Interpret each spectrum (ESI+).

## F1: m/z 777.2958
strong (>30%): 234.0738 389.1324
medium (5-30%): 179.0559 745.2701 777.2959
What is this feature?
Not annotated. RT 2.7 min.

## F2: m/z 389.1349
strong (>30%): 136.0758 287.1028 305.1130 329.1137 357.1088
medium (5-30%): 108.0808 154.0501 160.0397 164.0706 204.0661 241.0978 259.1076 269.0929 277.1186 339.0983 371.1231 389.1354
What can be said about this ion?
Ion C19H21N2O7+, likely [M+H]+ of C19H20N2O7; structure open. Confidence 0.96. RT 2.8 min.
Peak formulas, by exact mass: 108.0808 C7H10N+ | 136.0758 C8H10NO+ | 154.0501 C7H8NO3+ | 160.0397 C9H6NO2+ | 164.0706 C9H10NO2+ | 204.0661 C11H10NO3+ | 241.0978 C14H13N2O2+ | 259.1076 C14H15N2O3+ | 269.0929 C15H13N2O3+ | 277.1186 C14H17N2O4+ | 287.1028 C15H15N2O4+ | 305.1130 C15H17N2O5+ loss of C4H4O2 | 329.1137 C17H17N2O5+ loss of C2H4O2 | 339.0983 C18H15N2O5+ loss of CH6O2 | 357.1088 C18H17N2O6+ loss of CH4O | 371.1231 C19H19N2O6+ loss of H2O | 389.1354 C19H21N2O7+ (precursor)

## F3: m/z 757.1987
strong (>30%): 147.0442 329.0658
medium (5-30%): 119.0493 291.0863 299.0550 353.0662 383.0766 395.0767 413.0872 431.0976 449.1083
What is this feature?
[M+H]+ of C36H36O18: Isoorientin 2''-[p-coumaroyl-(->6)-glucoside], O=C(C=Cc1ccc(O)cc1)OCC1OC(OC2C(c3c(O)cc4oc(-c5ccc(O)c(O)c5)cc(=O)c4c3O)OC(CO)C(O)C2O)C(O)C(O)C1O, or an isomer much like it. Class: Flavonoids. Confidence 0.99. RT 2.4 min.
Possible structures for C36H36O18 [M+H]+ (probability): Isoorientin 2''-[p-coumaroyl-(->6)-glucoside], O=C(C=Cc1ccc(O)cc1)OCC1OC(OC2C(c3c(O)cc4oc(-c5ccc(O)c(O)c5)cc(=O)c4c3O)OC(CO)C(O)C2O)C(O)C(O)C1O, p=0.10 | O=C(C=Cc1ccc(O)cc1)OCC1OC(Oc2cc3oc(-c4ccc(O)c(O)c4)cc(=O)c3c(O)c2C2OC(CO)C(O)C(O)C2O)C(O)C(O)C1O (in silico), p=0.07 | not listed, p=0.83
Peak formulas, by exact mass: 119.0493 C8H7O+ | 147.0442 C9H7O2+ | 291.0863 C15H15O6+ | 299.0550 C16H11O6+ | 329.0658 C17H13O7+ | 353.0662 C19H13O7+ | 383.0766 C20H15O8+ | 395.0767 C21H15O8+ | 413.0872 C21H17O9+ | 431.0976 C21H19O10+ | 449.1083 C21H21O11+

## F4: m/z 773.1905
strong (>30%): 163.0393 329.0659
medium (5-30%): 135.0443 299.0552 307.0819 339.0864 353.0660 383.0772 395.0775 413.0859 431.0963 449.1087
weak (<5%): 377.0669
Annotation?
Ion C36H37O19+, likely [M+H]+ of C36H36O19; structure open. Confidence 1.00. RT 2.4 min.
Possible structures for C36H36O19 [M+H]+ (probability): O=C(C=Cc1ccc(O)c(O)c1)OCC1OC(OC2C(c3c(O)cc4oc(-c5ccc(O)c(O)c5)cc(=O)c4c3O)OC(CO)C(O)C2O)C(O)C(O)C1O (in silico), p=0.14 | O=C(C=Cc1ccc(O)c(O)c1)OCC1OC(Oc2cc3oc(-c4ccc(O)c(O)c4)cc(=O)c3c(O)c2C2OC(CO)C(O)C(O)C2O)C(O)C(O)C1O (in silico), p=0.06 | not listed, p=0.80
Peak formulas, by exact mass: 135.0443 C8H7O2+ | 163.0393 C9H7O3+ | 299.0552 C16H11O6+ | 307.0819 C15H15O7+ | 329.0659 C17H13O7+ | 339.0864 C19H15O6+ | 353.0660 C19H13O7+ | 377.0669 C21H13O7+ | 383.0772 C20H15O8+ | 395.0775 C21H15O8+ | 413.0859 C21H17O9+ | 431.0963 C21H19O10+ | 449.1087 C21H21O11+

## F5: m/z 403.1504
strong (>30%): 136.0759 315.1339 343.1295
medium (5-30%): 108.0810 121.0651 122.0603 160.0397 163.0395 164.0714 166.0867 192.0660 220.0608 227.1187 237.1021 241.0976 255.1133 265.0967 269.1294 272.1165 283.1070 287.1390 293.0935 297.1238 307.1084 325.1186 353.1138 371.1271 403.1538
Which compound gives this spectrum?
Ion C20H23N2O7+, likely [M+H]+ of C20H22N2O7; structure open. Confidence 0.72. RT 2.6 min.
Peak formulas, by exact mass: 108.0810 C7H10N+ | 121.0651 C8H9O+ | 122.0603 C7H8NO+ | 136.0759 C8H10NO+ | 160.0397 C9H6NO2+ | 163.0395 C9H7O3+ | 164.0714 C9H10NO2+ | 166.0867 C9H12NO2+ | 192.0660 C10H10NO3+ | 220.0608 C11H10NO4+ | 227.1187 C14H15N2O+ | 237.1021 C15H13N2O+ | 241.0976 C14H13N2O2+ | 255.1133 C15H15N2O2+ | 265.0967 C16H13N2O2+ | 269.1294 C16H17N2O2+ | 283.1070 C16H15N2O3+ | 287.1390 C16H19N2O3+ | 293.0935 C17H13N2O3+ | 297.1238 C17H17N2O3+ | 307.1084 C18H15N2O3+ loss of C2H8O4 | 315.1339 C17H19N2O4+ loss of C3H4O3 | 325.1186 C18H17N2O4+ loss of C2H6O3 | 343.1295 C18H19N2O5+ loss of C2H4O2 | 353.1138 C19H17N2O5+ loss of CH6O2 | 403.1538 C20H23N2O7+ (precursor)

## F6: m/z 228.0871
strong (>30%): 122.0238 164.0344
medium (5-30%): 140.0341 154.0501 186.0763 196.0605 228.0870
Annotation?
Ion formula C10H14NO5+; adduct and structure open. Confidence 0.99. RT 1.9 min.
Peak formulas, by exact mass: 122.0238 C6H4NO2+ | 140.0341 C6H6NO3+ loss of C4H8O2 | 154.0501 C7H8NO3+ loss of C3H6O2 | 164.0344 C8H6NO3+ loss of C2H8O2 | 186.0763 C8H12NO4+ loss of C2H2O | 196.0605 C9H10NO4+ loss of CH4O | 228.0870 C10H14NO5+ (precursor)

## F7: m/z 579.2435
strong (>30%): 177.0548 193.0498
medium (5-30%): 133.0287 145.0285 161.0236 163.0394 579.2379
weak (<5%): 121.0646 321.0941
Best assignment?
Ion formula C29H39O12+; adduct and structure open. Confidence 0.96. RT 3.0 min.
Peak formulas, by exact mass: 121.0646 C8H9O+ | 133.0287 C8H5O2+ | 145.0285 C9H5O2+ | 161.0236 C9H5O3+ | 163.0394 C9H7O3+ | 177.0548 C10H9O3+ | 193.0498 C10H9O4+ | 579.2379 C29H39O12+ (precursor)

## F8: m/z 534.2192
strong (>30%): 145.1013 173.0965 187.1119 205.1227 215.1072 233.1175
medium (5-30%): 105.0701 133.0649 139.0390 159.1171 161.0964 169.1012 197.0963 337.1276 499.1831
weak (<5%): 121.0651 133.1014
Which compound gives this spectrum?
Ion C23H36NO13+, likely [M+NH4]+ of C23H32O13; structure open. Confidence 0.98. RT 3.0 min.
Peak formulas, by exact mass: 105.0701 C8H9+ | 121.0651 C8H9O+ | 133.0649 C9H9O+ | 133.1014 C10H13+ | 139.0390 C7H7O3+ | 145.1013 C11H13+ | 159.1171 C12H15+ | 161.0964 C11H13O+ | 169.1012 C13H13+ | 173.0965 C12H13O+ | 187.1119 C13H15O+ | 197.0963 C14H13O+ | 205.1227 C13H17O2+ | 215.1072 C14H15O2+ | 233.1175 C14H17O3+ | 337.1276 C17H21O7+ | 499.1831 C23H31O12+ loss of H2O + NH3

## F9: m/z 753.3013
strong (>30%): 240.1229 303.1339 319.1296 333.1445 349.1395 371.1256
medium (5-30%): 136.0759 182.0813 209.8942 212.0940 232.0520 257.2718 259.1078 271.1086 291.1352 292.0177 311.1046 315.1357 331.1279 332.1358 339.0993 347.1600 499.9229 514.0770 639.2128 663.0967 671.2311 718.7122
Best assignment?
Unassigned. RT 3.0 min.

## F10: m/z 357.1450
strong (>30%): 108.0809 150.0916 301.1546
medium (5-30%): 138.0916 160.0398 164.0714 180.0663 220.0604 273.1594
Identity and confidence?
Best ion formula, uncertain: C19H21N2O5+. Confidence 0.51. RT 3.5 min.
Peak formulas, by exact mass: 108.0809 C7H10N+ | 138.0916 C8H12NO+ | 150.0916 C9H12NO+ | 160.0398 C9H6NO2+ | 164.0714 C9H10NO2+ | 180.0663 C9H10NO3+ | 220.0604 C11H10NO4+ | 273.1594 C16H21N2O2+ loss of C3O3 | 301.1546 C17H21N2O3+ loss of C2O2

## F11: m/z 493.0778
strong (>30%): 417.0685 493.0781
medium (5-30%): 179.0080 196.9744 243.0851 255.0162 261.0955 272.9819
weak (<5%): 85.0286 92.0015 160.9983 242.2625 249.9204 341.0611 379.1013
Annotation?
Not annotated. RT 3.1 min.

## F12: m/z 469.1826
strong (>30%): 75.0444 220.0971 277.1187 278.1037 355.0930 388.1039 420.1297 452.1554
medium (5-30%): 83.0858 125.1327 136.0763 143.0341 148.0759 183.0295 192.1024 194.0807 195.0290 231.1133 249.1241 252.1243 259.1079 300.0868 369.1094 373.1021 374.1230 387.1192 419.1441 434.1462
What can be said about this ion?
Ion formula C21H29N2O10+; adduct and structure open. Confidence 0.95. RT 2.9 min.
Peak formulas, by exact mass: 75.0444 C3H7O2+ | 83.0858 C6H11+ | 125.1327 C9H17+ | 136.0763 C8H10NO+ | 143.0341 C6H7O4+ | 148.0759 C9H10NO+ | 183.0295 C8H7O5+ | 192.1024 C11H14NO2+ | 194.0807 C10H12NO3+ | 195.0290 C9H7O5+ | 220.0971 C12H14NO3+ | 231.1133 C13H15N2O2+ | 249.1241 C13H17N2O3+ | 252.1243 C13H18NO4+ | 259.1079 C14H15N2O3+ | 277.1187 C14H17N2O4+ | 278.1037 C14H16NO5+ | 355.0930 C18H15N2O6+ | 369.1094 C19H17N2O6+ | 373.1021 C18H17N2O7+ loss of C3H12O3 | 374.1230 C19H20NO7+ loss of C2H9NO3 | 387.1192 C19H19N2O7+ loss of C2H10O3 | 388.1039 C19H18NO8+ loss of C2H11NO2 | 419.1441 C20H23N2O8+ loss of CH6O2 | 420.1297 C20H22NO9+ loss of CH7NO | 434.1462 C21H24NO9+ loss of H2O + NH3 | 452.1554 C21H26NO10+ loss of NH3

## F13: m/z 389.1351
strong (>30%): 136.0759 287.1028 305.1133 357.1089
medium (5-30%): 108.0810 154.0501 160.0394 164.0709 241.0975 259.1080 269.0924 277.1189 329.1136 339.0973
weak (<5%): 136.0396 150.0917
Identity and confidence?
Ion C19H21N2O7+, likely [M+H]+ of C19H20N2O7; structure open. Confidence 0.96. RT 3.3 min.
Peak formulas, by exact mass: 108.0810 C7H10N+ | 136.0396 C7H6NO2+ | 136.0759 C8H10NO+ | 150.0917 C9H12NO+ | 154.0501 C7H8NO3+ | 160.0394 C9H6NO2+ | 164.0709 C9H10NO2+ | 241.0975 C14H13N2O2+ | 259.1080 C14H15N2O3+ | 269.0924 C15H13N2O3+ | 277.1189 C14H17N2O4+ | 287.1028 C15H15N2O4+ | 305.1133 C15H17N2O5+ loss of C4H4O2 | 329.1136 C17H17N2O5+ loss of C2H4O2 | 339.0973 C18H15N2O5+ loss of CH6O2 | 357.1089 C18H17N2O6+ loss of CH4O

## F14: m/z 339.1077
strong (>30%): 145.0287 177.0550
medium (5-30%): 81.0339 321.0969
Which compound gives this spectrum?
Ion formula C16H19O8+; adduct and structure open. Confidence 1.00. RT 3.2 min.
Peak formulas, by exact mass: 81.0339 C5H5O+ | 145.0287 C9H5O2+ | 177.0550 C10H9O3+ | 321.0969 C16H17O7+ loss of H2O

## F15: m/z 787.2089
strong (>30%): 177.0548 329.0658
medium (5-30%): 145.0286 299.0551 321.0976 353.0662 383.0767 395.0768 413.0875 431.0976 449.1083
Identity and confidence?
[M+H]+ of C37H38O19: COc1cc(C=CC(=O)OCC2OC(OC3C(c4c(O)cc5oc(-c6ccc(O)c(O)c6)cc(=O)c5c4O)OC(CO)C(O)C3O)C(O)C(O)C2O)ccc1O, or an isomer much like it. Confidence 0.99. RT 2.4 min.
Possible structures for C37H38O19 [M+H]+ (probability): COc1cc(C=CC(=O)OCC2OC(OC3C(c4c(O)cc5oc(-c6ccc(O)c(O)c6)cc(=O)c5c4O)OC(CO)C(O)C3O)C(O)C(O)C2O)ccc1O, p=0.19 | 7-O-(6-feruoylglucosyl)isoorientin, COc1cc(C=CC(=O)OCC2OC(Oc3cc4oc(-c5ccc(O)c(O)c5)cc(=O)c4c(O)c3C3OC(CO)C(O)C(O)C3O)C(O)C(O)C2O)ccc1O, p=0.08 | not listed, p=0.73
Peak formulas, by exact mass: 145.0286 C9H5O2+ | 177.0548 C10H9O3+ | 299.0551 C16H11O6+ | 321.0976 C16H17O7+ | 329.0658 C17H13O7+ | 353.0662 C19H13O7+ | 383.0767 C20H15O8+ | 395.0768 C21H15O8+ | 413.0875 C21H17O9+ | 431.0976 C21H19O10+ | 449.1083 C21H21O11+

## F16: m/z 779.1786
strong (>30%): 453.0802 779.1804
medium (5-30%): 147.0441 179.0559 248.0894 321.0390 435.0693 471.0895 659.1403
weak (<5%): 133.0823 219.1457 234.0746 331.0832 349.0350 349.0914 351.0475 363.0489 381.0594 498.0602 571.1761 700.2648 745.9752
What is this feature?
[M+Na]+ of C36H36O18: Isoorientin 2''-[p-coumaroyl-(->6)-glucoside], O=C(C=Cc1ccc(O)cc1)OCC1OC(OC2C(c3c(O)cc4oc(-c5ccc(O)c(O)c5)cc(=O)c4c3O)OC(CO)C(O)C2O)C(O)C(O)C1O, or an isomer much like it. Confidence 0.94. RT 2.4 min.
Possible structures for C36H36O18 [M+Na]+ (probability): Isoorientin 2''-[p-coumaroyl-(->6)-glucoside], O=C(C=Cc1ccc(O)cc1)OCC1OC(OC2C(c3c(O)cc4oc(-c5ccc(O)c(O)c5)cc(=O)c4c3O)OC(CO)C(O)C2O)C(O)C(O)C1O, p=0.25 | not listed, p=0.75
Peak formulas, by exact mass: 147.0441 C9H7O2+ | 179.0559 C6H11O6+ | 331.0832 C17H15O7+ | 351.0475 C17H12NaO7+ | 435.0693 C21H16NaO9+ | 453.0802 C21H18NaO10+ | 471.0895 C21H20NaO11+ | 779.1804 C36H36NaO18+ (precursor)

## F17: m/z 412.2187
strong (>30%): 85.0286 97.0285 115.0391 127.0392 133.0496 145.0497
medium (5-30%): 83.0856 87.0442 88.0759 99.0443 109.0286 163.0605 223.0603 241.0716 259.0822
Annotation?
Ion formula C17H34NO10+; adduct and structure open. Confidence 1.00. RT 2.2 min.
Peak formulas, by exact mass: 83.0856 C6H11+ | 85.0286 C4H5O2+ | 87.0442 C4H7O2+ | 97.0285 C5H5O2+ | 99.0443 C5H7O2+ | 109.0286 C6H5O2+ | 115.0391 C5H7O3+ | 127.0392 C6H7O3+ | 133.0496 C5H9O4+ | 145.0497 C6H9O4+ | 163.0605 C6H11O5+ | 223.0603 C11H11O5+

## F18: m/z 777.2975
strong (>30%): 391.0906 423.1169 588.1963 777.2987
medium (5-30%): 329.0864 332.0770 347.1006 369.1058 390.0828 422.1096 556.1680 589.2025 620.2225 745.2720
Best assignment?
Not annotated. RT 3.0 min.

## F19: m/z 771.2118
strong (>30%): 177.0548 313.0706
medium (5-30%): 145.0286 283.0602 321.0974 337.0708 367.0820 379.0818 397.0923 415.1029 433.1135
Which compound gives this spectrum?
Ion formula C37H39O18+; adduct and structure open. Confidence 1.00. RT 2.7 min.
Peak formulas, by exact mass: 145.0286 C9H5O2+ | 177.0548 C10H9O3+ | 283.0602 C16H11O5+ | 313.0706 C17H13O6+ | 321.0974 C16H17O7+ | 337.0708 C19H13O6+ | 367.0820 C20H15O7+ | 379.0818 C21H15O7+ | 397.0923 C21H17O8+ | 415.1029 C21H19O9+ | 433.1135 C21H21O10+

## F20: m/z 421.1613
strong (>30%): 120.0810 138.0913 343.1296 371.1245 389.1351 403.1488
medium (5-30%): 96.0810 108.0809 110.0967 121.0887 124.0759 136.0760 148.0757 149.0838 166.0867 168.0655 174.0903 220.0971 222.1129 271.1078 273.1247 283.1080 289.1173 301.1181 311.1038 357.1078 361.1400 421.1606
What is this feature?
Ion C20H25N2O8+, likely [M+H]+ of C20H24N2O8; structure open. Confidence 0.86. RT 2.8 min.
Peak formulas, by exact mass: 96.0810 C6H10N+ | 108.0809 C7H10N+ | 110.0967 C7H12N+ | 120.0810 C8H10N+ | 121.0887 C8H11N+• | 124.0759 C7H10NO+ | 136.0760 C8H10NO+ | 138.0913 C8H12NO+ | 148.0757 C9H10NO+ | 166.0867 C9H12NO2+ | 168.0655 C8H10NO3+ | 220.0971 C12H14NO3+ | 222.1129 C12H16NO3+ | 271.1078 C15H15N2O3+ | 273.1247 C15H17N2O3+ | 283.1080 C16H15N2O3+ | 289.1173 C12H19NO7+• | 301.1181 C16H17N2O4+ | 311.1038 C17H15N2O4+ | 343.1296 C18H19N2O5+ loss of C2H6O3 | 357.1078 C18H17N2O6+ loss of C2H8O2 | 361.1400 C18H21N2O6+ loss of C2H4O2 | 371.1245 C19H19N2O6+ loss of CH6O2 | 389.1351 C19H21N2O7+ loss of CH4O | 403.1488 C20H23N2O7+ loss of H2O | 421.1606 C20H25N2O8+ (precursor)

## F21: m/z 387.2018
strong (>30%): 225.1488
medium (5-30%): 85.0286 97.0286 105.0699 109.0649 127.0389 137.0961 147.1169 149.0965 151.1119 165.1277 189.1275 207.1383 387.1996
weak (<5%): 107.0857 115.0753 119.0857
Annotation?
Level 3: related to the [M+H]+ ion of Megastigm-5-en-4-one 9-glucoside, CC1=C(CCC(C)OC2OC(CO)C(O)C(O)C2O)C(C)(C)CCC1=O, with +O -H2 (+13.9793 Da). Likely C19H30O8, observed as [M+H]+. The formula is firmer than the structure. RT 2.1 min.
Peak formulas, by exact mass: 85.0286 C4H5O2+ | 97.0286 C5H5O2+ | 105.0699 C8H9+ | 107.0857 C8H11+ | 109.0649 C7H9O+ | 119.0857 C9H11+ | 127.0389 C6H7O3+ | 137.0961 C9H13O+ | 147.1169 C11H15+ | 149.0965 C10H13O+ | 165.1277 C11H17O+ | 189.1275 C13H17O+ | 207.1383 C13H19O2+ | 225.1488 C13H21O3+ | 387.1996 C19H31O8+ (precursor)

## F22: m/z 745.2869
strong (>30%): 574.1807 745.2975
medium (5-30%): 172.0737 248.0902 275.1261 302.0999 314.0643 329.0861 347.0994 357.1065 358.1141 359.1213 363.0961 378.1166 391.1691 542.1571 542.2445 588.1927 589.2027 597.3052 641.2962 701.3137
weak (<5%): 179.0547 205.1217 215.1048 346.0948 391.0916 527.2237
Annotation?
No annotation. RT 3.6 min.

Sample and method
Source: Cucumis melo (melon)
Mass spectrometer: Q Exactive
Treatment: co-inoculation Pseudomonas chlororaphis 1606 + Bacillus subtilis 3610
Time: 5 days
Material: leaves
Title: bacterized leaves
